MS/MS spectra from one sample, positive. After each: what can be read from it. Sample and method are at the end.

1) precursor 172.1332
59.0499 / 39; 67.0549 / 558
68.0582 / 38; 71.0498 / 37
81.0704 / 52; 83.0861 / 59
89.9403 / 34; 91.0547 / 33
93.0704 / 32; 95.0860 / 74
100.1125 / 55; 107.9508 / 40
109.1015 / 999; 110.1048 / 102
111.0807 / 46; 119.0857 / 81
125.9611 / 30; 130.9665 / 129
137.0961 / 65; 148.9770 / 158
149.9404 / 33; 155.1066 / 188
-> Composition C9H18NO2+; not identified further. Confidence 1.00. RT 2.4 min.
Peak formulas, by exact mass: 155.1066 C9H15O2+ (NH3 lost); 137.0961 C9H13O+ (H2O + NH3 lost); 119.0857 C9H11+ (2 H2O + NH3 lost); 111.0807 C7H11O+ (C2H7NO lost); 109.1015 C8H13+ (CH5NO2 lost); 95.0860 C7H11+ (C2H7NO2 lost); 83.0861 C6H11+ (C3H7NO2 lost); 81.0704 C6H9+ (C3H9NO2 lost); 67.0549 C5H7+

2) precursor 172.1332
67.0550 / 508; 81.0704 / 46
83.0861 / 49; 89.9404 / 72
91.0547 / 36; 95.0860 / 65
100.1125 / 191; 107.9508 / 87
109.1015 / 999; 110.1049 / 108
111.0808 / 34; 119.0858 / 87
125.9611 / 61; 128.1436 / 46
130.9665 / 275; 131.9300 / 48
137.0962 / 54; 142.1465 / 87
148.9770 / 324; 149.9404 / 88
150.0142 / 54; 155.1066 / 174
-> Ion C9H18NO2+, likely [M+NH4]+ of C9H14O2; structure open. Confidence 0.93. RT 2.8 min.
Peak formulas, by exact mass: 155.1066 C9H15O2+ (NH3 lost); 137.0962 C9H13O+ (H2O + NH3 lost); 119.0858 C9H11+ (2 H2O + NH3 lost); 109.1015 C8H13+ (CH5NO2 lost); 95.0860 C7H11+ (C2H7NO2 lost); 83.0861 C6H11+ (C3H7NO2 lost); 81.0704 C6H9+ (C3H9NO2 lost); 67.0550 C5H7+

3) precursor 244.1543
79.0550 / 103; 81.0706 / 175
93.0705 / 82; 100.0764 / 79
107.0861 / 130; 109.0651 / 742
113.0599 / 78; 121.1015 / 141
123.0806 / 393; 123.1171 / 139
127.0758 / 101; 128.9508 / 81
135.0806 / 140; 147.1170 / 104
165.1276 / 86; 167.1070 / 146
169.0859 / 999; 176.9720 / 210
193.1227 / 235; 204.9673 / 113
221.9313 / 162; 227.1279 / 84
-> Composition C12H22NO4+; not identified further. Confidence 0.99. RT 3.0 min.
Peak formulas, by exact mass: 227.1279 C12H19O4+ (NH3 lost); 169.0859 C9H13O3+ (C3H9NO lost); 167.1070 C10H15O2+ (C2H7NO2 lost); 165.1276 C11H17O+ (CH5NO3 lost); 147.1170 C11H15+ (CH7NO4 lost); 135.0806 C9H11O+; 127.0758 C7H11O2+; 123.1171 C9H15+; 123.0806 C8H11O+; 121.1015 C9H13+; 113.0599 C6H9O2+; 109.0651 C7H9O+; 107.0861 C8H11+; 93.0705 C7H9+; 81.0706 C6H9+; 79.0550 C6H7+

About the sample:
Mass spectrometer: Q Exactive
Study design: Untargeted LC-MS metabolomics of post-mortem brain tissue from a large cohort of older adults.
This injection: run type: blank
Project: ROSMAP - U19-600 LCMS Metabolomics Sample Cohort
Keywords: brain
MassIVE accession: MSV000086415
